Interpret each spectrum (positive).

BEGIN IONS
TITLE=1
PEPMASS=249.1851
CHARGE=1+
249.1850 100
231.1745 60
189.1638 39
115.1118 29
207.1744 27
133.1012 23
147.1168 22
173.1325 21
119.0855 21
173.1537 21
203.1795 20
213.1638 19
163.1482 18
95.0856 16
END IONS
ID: The ion is C16H25O2+. Likely class: Prenol lipids. It comes off at 496 s.
Fragment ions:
- 249.1850 = precursor
- 231.1745 = C16H23O+ loss of H2O
- 213.1638 = C16H21+ loss of 2 H2O
- 207.1744 = C14H23O+ loss of C2H2O
- 203.1795 = C15H23+ loss of CH2O2
- 189.1638 = C14H21+ loss of C2H4O2
- 173.1537 = C10H21O2+ loss of C6H4
- 173.1325 = C13H17+ loss of C3H8O2
- 163.1482 = C12H19+ loss of C4H6O2
- 147.1168 = C11H15+ loss of C5H10O2
- 133.1012 = C10H13+ loss of C6H12O2
- 119.0855 = C9H11+ loss of C7H14O2
- 115.1118 = C7H15O+ loss of C9H10O
- 95.0856 = C7H11+ loss of C9H14O2

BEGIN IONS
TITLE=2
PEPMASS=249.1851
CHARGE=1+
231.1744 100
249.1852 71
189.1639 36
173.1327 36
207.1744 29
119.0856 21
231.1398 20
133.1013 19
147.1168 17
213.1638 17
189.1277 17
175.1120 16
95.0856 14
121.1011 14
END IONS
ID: The ion is C16H25O2+. It comes off at 503 s.
Fragment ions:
- 249.1852 = precursor
- 231.1744 = C16H23O+ loss of H2O
- 213.1638 = C16H21+ loss of 2 H2O
- 207.1744 = C14H23O+ loss of C2H2O
- 189.1639 = C14H21+ loss of C2H4O2
- 189.1277 = C13H17O+ loss of C3H8O
- 175.1120 = C12H15O+ loss of C4H10O
- 173.1327 = C13H17+ loss of C3H8O2
- 147.1168 = C11H15+ loss of C5H10O2
- 133.1013 = C10H13+ loss of C6H12O2
- 121.1011 = C9H13+ loss of C7H12O2
- 119.0856 = C9H11+ loss of C7H14O2
- 95.0856 = C7H11+ loss of C9H14O2

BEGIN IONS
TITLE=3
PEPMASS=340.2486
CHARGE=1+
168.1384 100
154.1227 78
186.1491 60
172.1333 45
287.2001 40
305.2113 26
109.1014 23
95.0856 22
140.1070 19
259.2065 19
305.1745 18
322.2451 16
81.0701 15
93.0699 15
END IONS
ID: The ion is C19H34NO4+. It comes off at 517 s.
Fragment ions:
- 305.2113 = C19H29O3+ loss of H2O + NH3
- 287.2001 = C19H27O2+ loss of 2 H2O + NH3
- 259.2065 = C18H27O+ loss of CH7NO3
- 186.1491 = C10H20NO2+ loss of C9H14O2
- 172.1333 = C9H18NO2+ loss of C10H16O2
- 168.1384 = C10H18NO+ loss of C9H16O3
- 154.1227 = C9H16NO+ loss of C10H18O3
- 109.1014 = C8H13+
- 95.0856 = C7H11+
- 93.0699 = C7H9+
- 81.0701 = C6H9+

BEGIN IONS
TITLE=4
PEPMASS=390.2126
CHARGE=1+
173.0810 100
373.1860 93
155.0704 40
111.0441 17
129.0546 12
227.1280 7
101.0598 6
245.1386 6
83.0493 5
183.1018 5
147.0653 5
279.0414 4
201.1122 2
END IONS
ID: Ion C18H32NO8+, likely [M+NH4]+ of C18H28O8; structure open. Likely class: Carboxylic acids and derivatives. It comes off at 530 s.
Fragment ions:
- 373.1860 = C18H29O8+ loss of NH3
- 245.1386 = C12H21O5+ loss of C6H11NO3
- 227.1280 = C12H19O4+ loss of C6H13NO4
- 183.1018 = C10H15O3+
- 173.0810 = C8H13O4+
- 155.0704 = C8H11O3+
- 147.0653 = C6H11O4+
- 129.0546 = C6H9O3+
- 111.0441 = C6H7O2+
- 101.0598 = C5H9O2+
- 83.0493 = C5H7O+
Possible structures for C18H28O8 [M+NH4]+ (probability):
- O=C1CCCCC(=O)OCCOC(=O)CCCCC(=O)OCCCCO1 (in silico) 11%
- none of these 89%

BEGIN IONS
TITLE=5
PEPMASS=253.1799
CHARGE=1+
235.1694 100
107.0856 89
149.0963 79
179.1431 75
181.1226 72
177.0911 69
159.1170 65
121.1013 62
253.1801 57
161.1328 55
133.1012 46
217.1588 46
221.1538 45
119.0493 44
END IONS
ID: The ion is C15H25O3+. It comes off at 512 s.
Fragment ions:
- 253.1801 = precursor
- 235.1694 = C15H23O2+ loss of H2O
- 221.1538 = C14H21O2+ loss of CH4O
- 217.1588 = C15H21O+ loss of 2 H2O
- 181.1226 = C11H17O2+ loss of C4H8O
- 179.1431 = C12H19O+ loss of C3H6O2
- 161.1328 = C12H17+ loss of C3H8O3
- 159.1170 = C12H15+ loss of C3H10O3
- 149.0963 = C10H13O+ loss of C5H12O2
- 133.1012 = C10H13+ loss of C5H12O3
- 121.1013 = C9H13+ loss of C6H12O3
- 119.0493 = C8H7O+ loss of C7H18O2
- 107.0856 = C8H11+ loss of C7H14O3

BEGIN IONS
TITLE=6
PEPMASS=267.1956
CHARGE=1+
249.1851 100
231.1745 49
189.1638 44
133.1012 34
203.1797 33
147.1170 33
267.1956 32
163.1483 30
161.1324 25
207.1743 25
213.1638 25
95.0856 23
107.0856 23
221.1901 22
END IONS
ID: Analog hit: 12,15-dihydroxy-7-methyl-8-oxabicyclo[11.3.0]hexadeca-2,10-dien-9-one | CC1CCCC=CC2CC(O)CC2C(O)C=CC(=O)O1 | [M+H-H2O]+ | delta +4.0313 | +H4. Ion formula C16H27O3+. The formula is firmer than the structure. It comes off at 502 s.
Fragment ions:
- 267.1956 = precursor
- 249.1851 = C16H25O2+ loss of H2O
- 231.1745 = C16H23O+ loss of 2 H2O
- 221.1901 = C15H25O+ loss of CH2O2
- 213.1638 = C16H21+ loss of 3 H2O
- 207.1743 = C14H23O+ loss of C2H4O2
- 203.1797 = C15H23+ loss of CH2O2 + H2O
- 189.1638 = C14H21+ loss of C2H6O3
- 163.1483 = C12H19+ loss of C4H8O3
- 161.1324 = C12H17+ loss of C4H10O3
- 147.1170 = C11H15+ loss of C5H12O3
- 133.1012 = C10H13+ loss of C6H14O3
- 107.0856 = C8H11+ loss of C8H16O3
- 95.0856 = C7H11+ loss of C9H16O3

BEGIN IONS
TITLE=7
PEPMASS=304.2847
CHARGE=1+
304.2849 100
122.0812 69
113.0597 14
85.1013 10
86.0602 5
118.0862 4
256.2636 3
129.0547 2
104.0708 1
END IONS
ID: The ion is C17H38NO3+. Likely class: Organonitrogen compounds. It comes off at 531 s.
Fragment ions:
- 304.2849 = precursor
- 256.2636 = C16H34NO+ loss of CH4O2
- 122.0812 = C4H12NO3+ loss of C13H26
- 118.0862 = C5H12NO2+ loss of C12H26O
- 113.0597 = C6H9O2+ loss of C11H29NO
- 86.0602 = C4H8NO+
- 85.1013 = C6H13+

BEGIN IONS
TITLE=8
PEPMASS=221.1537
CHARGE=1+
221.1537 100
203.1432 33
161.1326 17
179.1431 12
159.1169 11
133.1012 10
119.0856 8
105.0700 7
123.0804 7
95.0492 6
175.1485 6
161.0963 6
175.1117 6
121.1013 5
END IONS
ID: The ion is C14H21O2+. It comes off at 499 s.
Fragment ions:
- 221.1537 = precursor
- 203.1432 = C14H19O+ loss of H2O
- 179.1431 = C12H19O+ loss of C2H2O
- 175.1485 = C13H19+ loss of CH2O2
- 175.1117 = C12H15O+ loss of C2H6O
- 161.1326 = C12H17+ loss of C2H4O2
- 161.0963 = C11H13O+ loss of C3H8O
- 159.1169 = C12H15+ loss of C2H6O2
- 133.1012 = C10H13+ loss of C4H8O2
- 123.0804 = C8H11O+ loss of C6H10O
- 121.1013 = C9H13+ loss of C5H8O2
- 119.0856 = C9H11+ loss of C5H10O2
- 105.0700 = C8H9+ loss of C6H12O2
- 95.0492 = C6H7O+ loss of C8H14O

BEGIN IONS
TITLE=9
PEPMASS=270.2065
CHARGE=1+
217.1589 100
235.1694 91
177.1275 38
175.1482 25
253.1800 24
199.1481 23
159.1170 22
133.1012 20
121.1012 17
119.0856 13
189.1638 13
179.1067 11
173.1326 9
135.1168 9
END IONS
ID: Ion C15H28NO3+, likely [M+NH4]+ of C15H24O3; structure open. It comes off at 535 s.
Fragment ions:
- 253.1800 = C15H25O3+ loss of NH3
- 235.1694 = C15H23O2+ loss of H2O + NH3
- 217.1589 = C15H21O+ loss of 2 H2O + NH3
- 199.1481 = C15H19+ loss of H9NO3
- 189.1638 = C14H21+ loss of CH7NO3
- 177.1275 = C12H17O+ loss of C3H11NO2
- 175.1482 = C13H19+ loss of C2H9NO3
- 173.1326 = C13H17+ loss of C2H11NO3
- 159.1170 = C12H15+ loss of C3H13NO3
- 135.1168 = C10H15+ loss of C5H13NO3
- 133.1012 = C10H13+ loss of C5H15NO3
- 121.1012 = C9H13+ loss of C6H15NO3
- 119.0856 = C9H11+ loss of C6H17NO3

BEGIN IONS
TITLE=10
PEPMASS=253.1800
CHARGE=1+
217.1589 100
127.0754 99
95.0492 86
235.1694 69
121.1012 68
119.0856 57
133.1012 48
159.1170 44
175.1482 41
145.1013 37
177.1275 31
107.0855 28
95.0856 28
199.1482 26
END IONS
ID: The ion is C15H25O3+. It comes off at 536 s.
Fragment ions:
- 235.1694 = C15H23O2+ loss of H2O
- 217.1589 = C15H21O+ loss of 2 H2O
- 199.1482 = C15H19+ loss of 3 H2O
- 177.1275 = C12H17O+ loss of C3H8O2
- 175.1482 = C13H19+ loss of C2H6O3
- 159.1170 = C12H15+ loss of C3H10O3
- 133.1012 = C10H13+ loss of C5H12O3
- 127.0754 = C7H11O2+ loss of C8H14O
- 121.1012 = C9H13+ loss of C6H12O3
- 119.0856 = C9H11+ loss of C6H14O3
- 107.0855 = C8H11+ loss of C7H14O3
- 95.0856 = C7H11+ loss of C8H14O3
- 95.0492 = C6H7O+ loss of C9H18O2

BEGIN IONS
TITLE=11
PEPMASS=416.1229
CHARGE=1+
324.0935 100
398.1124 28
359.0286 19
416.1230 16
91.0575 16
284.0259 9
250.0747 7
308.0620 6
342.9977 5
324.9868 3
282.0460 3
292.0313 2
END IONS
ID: Unassigned. It comes off at 542 s.

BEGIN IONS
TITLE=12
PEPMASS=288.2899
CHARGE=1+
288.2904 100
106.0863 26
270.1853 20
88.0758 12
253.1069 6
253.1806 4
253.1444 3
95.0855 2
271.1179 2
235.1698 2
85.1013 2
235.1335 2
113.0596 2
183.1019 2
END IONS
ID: The ion is C17H38NO2+. It comes off at 517 s.
Fragment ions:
- 288.2904 = precursor
- 95.0855 = C7H11+ loss of C10H27NO2
- 85.1013 = C6H13+

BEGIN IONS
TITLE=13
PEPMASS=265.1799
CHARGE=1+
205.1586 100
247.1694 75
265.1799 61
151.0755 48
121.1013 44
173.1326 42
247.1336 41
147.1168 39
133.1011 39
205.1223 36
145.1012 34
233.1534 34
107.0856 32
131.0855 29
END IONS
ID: The ion is C16H25O3+. It comes off at 498 s.
Fragment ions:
- 265.1799 = precursor
- 247.1694 = C16H23O2+ loss of H2O
- 233.1534 = C15H21O2+ loss of CH4O
- 205.1586 = C14H21O+ loss of C2H4O2
- 205.1223 = C13H17O2+ loss of C3H8O
- 173.1326 = C13H17+ loss of C3H8O3
- 151.0755 = C9H11O2+ loss of C7H14O
- 147.1168 = C11H15+ loss of C5H10O3
- 145.1012 = C11H13+ loss of C5H12O3
- 133.1011 = C10H13+ loss of C6H12O3
- 131.0855 = C10H11+ loss of C6H14O3
- 121.1013 = C9H13+ loss of C7H12O3
- 107.0856 = C8H11+ loss of C8H14O3

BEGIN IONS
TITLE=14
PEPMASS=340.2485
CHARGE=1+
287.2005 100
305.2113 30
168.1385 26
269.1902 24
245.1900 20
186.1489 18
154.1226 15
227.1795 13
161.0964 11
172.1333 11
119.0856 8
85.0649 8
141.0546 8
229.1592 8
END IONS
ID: The ion is C19H34NO4+. It comes off at 510 s.
Fragment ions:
- 305.2113 = C19H29O3+ loss of H2O + NH3
- 287.2005 = C19H27O2+ loss of 2 H2O + NH3
- 269.1902 = C19H25O+ loss of H9NO3
- 245.1900 = C17H25O+ loss of C2H9NO3
- 229.1592 = C16H21O+ loss of C3H13NO3
- 227.1795 = C17H23+ loss of C2H11NO4
- 186.1489 = C10H20NO2+ loss of C9H14O2
- 172.1333 = C9H18NO2+ loss of C10H16O2
- 168.1385 = C10H18NO+ loss of C9H16O3
- 161.0964 = C11H13O+ loss of C8H21NO3
- 154.1226 = C9H16NO+ loss of C10H18O3
- 141.0546 = C7H9O3+ loss of C12H25NO
- 119.0856 = C9H11+
- 85.0649 = C5H9O+

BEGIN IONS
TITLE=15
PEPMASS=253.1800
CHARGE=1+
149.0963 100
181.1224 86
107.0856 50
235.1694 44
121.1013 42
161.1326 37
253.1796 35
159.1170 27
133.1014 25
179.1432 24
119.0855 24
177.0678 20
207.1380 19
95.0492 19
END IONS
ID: Ion C15H25O3+, likely [M+H]+ of C15H24O3; structure open. It comes off at 506 s.
Fragment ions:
- 253.1796 = precursor
- 235.1694 = C15H23O2+ loss of H2O
- 207.1380 = C13H19O2+ loss of C2H6O
- 181.1224 = C11H17O2+ loss of C4H8O
- 179.1432 = C12H19O+ loss of C3H6O2
- 161.1326 = C12H17+ loss of C3H8O3
- 159.1170 = C12H15+ loss of C3H10O3
- 149.0963 = C10H13O+ loss of C5H12O2
- 133.1014 = C10H13+ loss of C5H12O3
- 121.1013 = C9H13+ loss of C6H12O3
- 119.0855 = C9H11+ loss of C6H14O3
- 107.0856 = C8H11+ loss of C7H14O3
- 95.0492 = C6H7O+ loss of C9H18O2

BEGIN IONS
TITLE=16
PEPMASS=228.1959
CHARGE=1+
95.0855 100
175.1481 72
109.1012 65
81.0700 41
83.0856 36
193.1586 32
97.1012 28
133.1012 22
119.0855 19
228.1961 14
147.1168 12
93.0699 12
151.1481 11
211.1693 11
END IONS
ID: The ion is C13H26NO2+. It comes off at 502 s.
Fragment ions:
- 228.1961 = precursor
- 211.1693 = C13H23O2+ loss of NH3
- 193.1586 = C13H21O+ loss of H2O + NH3
- 175.1481 = C13H19+ loss of 2 H2O + NH3
- 151.1481 = C11H19+ loss of C2H7NO2
- 147.1168 = C11H15+ loss of C2H11NO2
- 133.1012 = C10H13+ loss of C3H13NO2
- 119.0855 = C9H11+ loss of C4H15NO2
- 109.1012 = C8H13+ loss of C5H13NO2
- 97.1012 = C7H13+ loss of C6H13NO2
- 95.0855 = C7H11+ loss of C6H15NO2
- 93.0699 = C7H9+ loss of C6H17NO2
- 83.0856 = C6H11+ loss of C7H15NO2
- 81.0700 = C6H9+ loss of C7H17NO2

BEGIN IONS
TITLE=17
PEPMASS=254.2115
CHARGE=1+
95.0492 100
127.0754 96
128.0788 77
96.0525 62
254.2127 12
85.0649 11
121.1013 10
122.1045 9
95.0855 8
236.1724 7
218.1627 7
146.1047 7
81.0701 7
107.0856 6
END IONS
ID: The ion is C15H28NO2+. It comes off at 538 s.
Fragment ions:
- 254.2127 = precursor
- 127.0754 = C7H11O2+ loss of C8H17N
- 121.1013 = C9H13+ loss of C6H15NO2
- 107.0856 = C8H11+ loss of C7H17NO2
- 95.0855 = C7H11+ loss of C8H17NO2
- 95.0492 = C6H7O+ loss of C9H21NO
- 85.0649 = C5H9O+ loss of C10H19NO
- 81.0701 = C6H9+ loss of C9H19NO2

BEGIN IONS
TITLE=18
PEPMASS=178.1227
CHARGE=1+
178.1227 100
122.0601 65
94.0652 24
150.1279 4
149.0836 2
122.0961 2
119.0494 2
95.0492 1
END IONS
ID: Ion C11H16NO+, likely [M+H]+ of C11H15NO; structure open. It comes off at 519 s.
Fragment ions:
- 178.1227 = precursor
- 150.1279 = C10H16N+ loss of CO
- 122.0601 = C7H8NO+ loss of C4H8
- 94.0652 = C6H8N+ loss of C5H8O

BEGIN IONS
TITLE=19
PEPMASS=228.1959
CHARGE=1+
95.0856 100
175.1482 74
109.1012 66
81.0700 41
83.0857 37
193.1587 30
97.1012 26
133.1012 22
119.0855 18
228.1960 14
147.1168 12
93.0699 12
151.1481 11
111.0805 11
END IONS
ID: The ion is C13H26NO2+. Likely class: Fatty Acyls. It comes off at 490 s.
Fragment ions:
- 228.1960 = precursor
- 193.1587 = C13H21O+ loss of H2O + NH3
- 175.1482 = C13H19+ loss of 2 H2O + NH3
- 151.1481 = C11H19+ loss of C2H7NO2
- 147.1168 = C11H15+ loss of C2H11NO2
- 133.1012 = C10H13+ loss of C3H13NO2
- 119.0855 = C9H11+ loss of C4H15NO2
- 111.0805 = C7H11O+ loss of C6H15NO
- 109.1012 = C8H13+ loss of C5H13NO2
- 97.1012 = C7H13+ loss of C6H13NO2
- 95.0856 = C7H11+ loss of C6H15NO2
- 93.0699 = C7H9+ loss of C6H17NO2
- 83.0857 = C6H11+ loss of C7H15NO2
- 81.0700 = C6H9+ loss of C7H17NO2

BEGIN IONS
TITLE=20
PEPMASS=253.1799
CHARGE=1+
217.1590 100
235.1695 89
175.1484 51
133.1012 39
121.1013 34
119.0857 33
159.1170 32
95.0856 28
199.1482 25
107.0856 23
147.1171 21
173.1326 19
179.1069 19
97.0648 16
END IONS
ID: The ion is C15H25O3+. It comes off at 530 s.
Fragment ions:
- 235.1695 = C15H23O2+ loss of H2O
- 217.1590 = C15H21O+ loss of 2 H2O
- 199.1482 = C15H19+ loss of 3 H2O
- 179.1069 = C11H15O2+ loss of C4H10O
- 175.1484 = C13H19+ loss of C2H6O3
- 173.1326 = C13H17+ loss of C2H8O3
- 159.1170 = C12H15+ loss of C3H10O3
- 147.1171 = C11H15+ loss of C4H10O3
- 133.1012 = C10H13+ loss of C5H12O3
- 121.1013 = C9H13+ loss of C6H12O3
- 119.0857 = C9H11+ loss of C6H14O3
- 107.0856 = C8H11+ loss of C7H14O3
- 97.0648 = C6H9O+ loss of C9H16O2
- 95.0856 = C7H11+ loss of C8H14O3

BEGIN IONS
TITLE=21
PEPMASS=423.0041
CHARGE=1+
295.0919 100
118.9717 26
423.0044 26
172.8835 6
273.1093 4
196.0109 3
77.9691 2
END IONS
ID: No confident match or formula. It comes off at 524 s.

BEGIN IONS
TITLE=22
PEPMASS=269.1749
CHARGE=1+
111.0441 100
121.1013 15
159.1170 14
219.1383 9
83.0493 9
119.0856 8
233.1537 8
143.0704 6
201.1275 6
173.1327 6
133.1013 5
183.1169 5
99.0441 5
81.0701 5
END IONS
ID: Ion C15H25O4+, likely [M+H]+ of C15H24O4; structure open. It comes off at 526 s.
Fragment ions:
- 233.1537 = C15H21O2+ loss of 2 H2O
- 219.1383 = C14H19O2+ loss of CH6O2
- 201.1275 = C14H17O+ loss of CH8O3
- 183.1169 = C14H15+ loss of CH10O4
- 173.1327 = C13H17+ loss of C2H8O4
- 159.1170 = C12H15+ loss of C3H10O4
- 143.0704 = C7H11O3+ loss of C8H14O
- 133.1013 = C10H13+ loss of C5H12O4
- 121.1013 = C9H13+ loss of C6H12O4
- 119.0856 = C9H11+ loss of C6H14O4
- 111.0441 = C6H7O2+ loss of C9H18O2
- 99.0441 = C5H7O2+ loss of C10H18O2
- 83.0493 = C5H7O+ loss of C10H18O3
- 81.0701 = C6H9+ loss of C9H16O4

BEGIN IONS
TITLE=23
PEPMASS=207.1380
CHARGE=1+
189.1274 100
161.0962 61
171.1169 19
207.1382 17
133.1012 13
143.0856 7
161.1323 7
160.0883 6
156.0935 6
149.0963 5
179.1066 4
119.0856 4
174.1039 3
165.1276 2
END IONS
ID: The ion is C13H19O2+. It comes off at 490 s.
Fragment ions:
- 207.1382 = precursor
- 189.1274 = C13H17O+ loss of H2O
- 171.1169 = C13H15+ loss of 2 H2O
- 161.1323 = C12H17+ loss of CH2O2
- 161.0962 = C11H13O+ loss of C2H6O
- 149.0963 = C10H13O+ loss of C3H6O
- 143.0856 = C11H11+ loss of C2H8O2
- 133.1012 = C10H13+ loss of C3H6O2

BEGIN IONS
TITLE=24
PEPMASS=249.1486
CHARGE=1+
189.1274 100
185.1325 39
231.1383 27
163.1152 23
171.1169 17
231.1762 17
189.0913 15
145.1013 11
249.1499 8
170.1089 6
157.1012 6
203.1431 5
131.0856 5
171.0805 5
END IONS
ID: Ion C15H21O3+, likely [M+H]+ of C15H20O3; structure open. It comes off at 532 s.
Fragment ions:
- 249.1499 = precursor
- 231.1383 = C15H19O2+ loss of H2O
- 203.1431 = C14H19O+ loss of CH2O2
- 189.1274 = C13H17O+ loss of C2H4O2
- 189.0913 = C12H13O2+ loss of C3H8O
- 185.1325 = C14H17+ loss of CH2O2 + H2O
- 171.1169 = C13H15+ loss of C2H6O3
- 171.0805 = C12H11O+ loss of C3H10O2
- 157.1012 = C12H13+ loss of C3H8O3
- 145.1013 = C11H13+ loss of C4H8O3
- 131.0856 = C10H11+ loss of C5H10O3

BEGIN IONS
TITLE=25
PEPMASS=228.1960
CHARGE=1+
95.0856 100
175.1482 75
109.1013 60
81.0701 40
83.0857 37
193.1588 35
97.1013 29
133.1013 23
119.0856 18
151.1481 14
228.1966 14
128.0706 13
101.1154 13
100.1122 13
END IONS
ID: The ion is C13H26NO2+. It comes off at 508 s.
Fragment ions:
- 228.1966 = precursor
- 193.1588 = C13H21O+ loss of H2O + NH3
- 175.1482 = C13H19+ loss of 2 H2O + NH3
- 151.1481 = C11H19+ loss of C2H7NO2
- 133.1013 = C10H13+ loss of C3H13NO2
- 128.0706 = C6H10NO2+ loss of C7H16
- 119.0856 = C9H11+ loss of C4H15NO2
- 109.1013 = C8H13+ loss of C5H13NO2
- 100.1122 = C6H14N+ loss of C7H12O2
- 97.1013 = C7H13+ loss of C6H13NO2
- 95.0856 = C7H11+ loss of C6H15NO2
- 83.0857 = C6H11+ loss of C7H15NO2
- 81.0701 = C6H9+ loss of C7H17NO2

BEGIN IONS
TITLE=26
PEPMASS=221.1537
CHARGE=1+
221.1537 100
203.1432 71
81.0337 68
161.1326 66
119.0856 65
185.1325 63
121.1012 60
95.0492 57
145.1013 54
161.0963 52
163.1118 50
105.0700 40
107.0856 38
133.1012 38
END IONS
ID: The ion is C14H21O2+. It comes off at 535 s.
Fragment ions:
- 221.1537 = precursor
- 203.1432 = C14H19O+ loss of H2O
- 185.1325 = C14H17+ loss of 2 H2O
- 163.1118 = C11H15O+ loss of C3H6O
- 161.1326 = C12H17+ loss of C2H4O2
- 161.0963 = C11H13O+ loss of C3H8O
- 145.1013 = C11H13+ loss of C3H8O2
- 133.1012 = C10H13+ loss of C4H8O2
- 121.1012 = C9H13+ loss of C5H8O2
- 119.0856 = C9H11+ loss of C5H10O2
- 107.0856 = C8H11+ loss of C6H10O2
- 105.0700 = C8H9+ loss of C6H12O2
- 95.0492 = C6H7O+ loss of C8H14O
- 81.0337 = C5H5O+ loss of C9H16O

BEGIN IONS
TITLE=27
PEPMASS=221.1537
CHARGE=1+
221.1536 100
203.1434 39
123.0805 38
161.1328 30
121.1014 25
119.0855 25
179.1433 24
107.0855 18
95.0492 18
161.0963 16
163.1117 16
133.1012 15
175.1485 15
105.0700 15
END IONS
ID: The ion is C14H21O2+. It comes off at 512 s.
Fragment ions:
- 221.1536 = precursor
- 203.1434 = C14H19O+ loss of H2O
- 179.1433 = C12H19O+ loss of C2H2O
- 175.1485 = C13H19+ loss of CH2O2
- 163.1117 = C11H15O+ loss of C3H6O
- 161.1328 = C12H17+ loss of C2H4O2
- 161.0963 = C11H13O+ loss of C3H8O
- 133.1012 = C10H13+ loss of C4H8O2
- 123.0805 = C8H11O+ loss of C6H10O
- 121.1014 = C9H13+ loss of C5H8O2
- 119.0855 = C9H11+ loss of C5H10O2
- 107.0855 = C8H11+ loss of C6H10O2
- 105.0700 = C8H9+ loss of C6H12O2
- 95.0492 = C6H7O+ loss of C8H14O

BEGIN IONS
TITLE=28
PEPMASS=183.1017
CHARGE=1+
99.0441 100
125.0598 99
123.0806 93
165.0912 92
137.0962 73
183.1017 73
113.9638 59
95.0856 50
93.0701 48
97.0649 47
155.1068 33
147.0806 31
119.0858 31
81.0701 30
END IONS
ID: The ion is C10H15O3+. It comes off at 514 s.
Fragment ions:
- 183.1017 = precursor
- 165.0912 = C10H13O2+ loss of H2O
- 155.1068 = C9H15O2+ loss of CO
- 147.0806 = C10H11O+ loss of 2 H2O
- 137.0962 = C9H13O+ loss of CH2O2
- 125.0598 = C7H9O2+ loss of C3H6O
- 123.0806 = C8H11O+ loss of C2H4O2
- 119.0858 = C9H11+ loss of CH2O2 + H2O
- 99.0441 = C5H7O2+ loss of C5H8O
- 97.0649 = C6H9O+ loss of C4H6O2
- 95.0856 = C7H11+ loss of C3H4O3
- 93.0701 = C7H9+ loss of C3H6O3
- 81.0701 = C6H9+ loss of C4H6O3

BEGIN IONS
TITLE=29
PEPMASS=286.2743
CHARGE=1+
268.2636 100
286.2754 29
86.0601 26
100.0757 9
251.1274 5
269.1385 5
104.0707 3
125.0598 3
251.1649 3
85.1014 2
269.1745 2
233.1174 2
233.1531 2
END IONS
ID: Ion C17H36NO2+, likely [M+H]+ of C17H35NO2; structure open. It comes off at 543 s.
Fragment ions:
- 286.2754 = precursor
- 268.2636 = C17H34NO+ loss of H2O
- 100.0757 = C5H10NO+ loss of C12H26O
- 86.0601 = C4H8NO+

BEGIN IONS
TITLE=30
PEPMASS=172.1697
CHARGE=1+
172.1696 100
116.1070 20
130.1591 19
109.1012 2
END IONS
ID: Ion C10H22NO+, likely [M+H]+ of C10H21NO; structure open. It comes off at 507 s.
Fragment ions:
- 172.1696 = precursor
- 130.1591 = C8H20N+ loss of C2H2O
- 116.1070 = C6H14NO+ loss of C4H8
- 109.1012 = C8H13+ loss of C2H9NO
Possible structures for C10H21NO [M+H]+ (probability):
- N,N-Dibutylacetamide, CCCCN(CCCC)C(C)=O 17%
- none of these 83%

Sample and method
Source given for the study: environmental samples
Mass spectrometer: Q Exactive
Preparation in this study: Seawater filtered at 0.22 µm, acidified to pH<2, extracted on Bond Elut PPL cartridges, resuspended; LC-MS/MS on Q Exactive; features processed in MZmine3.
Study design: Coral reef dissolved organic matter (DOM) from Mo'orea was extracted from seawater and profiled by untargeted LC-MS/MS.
Method: Q Exactive LC-MS/MS, PPL extract
Setting: coral reef, Mo'orea
Material: seawater DOM (PPL extract)
Data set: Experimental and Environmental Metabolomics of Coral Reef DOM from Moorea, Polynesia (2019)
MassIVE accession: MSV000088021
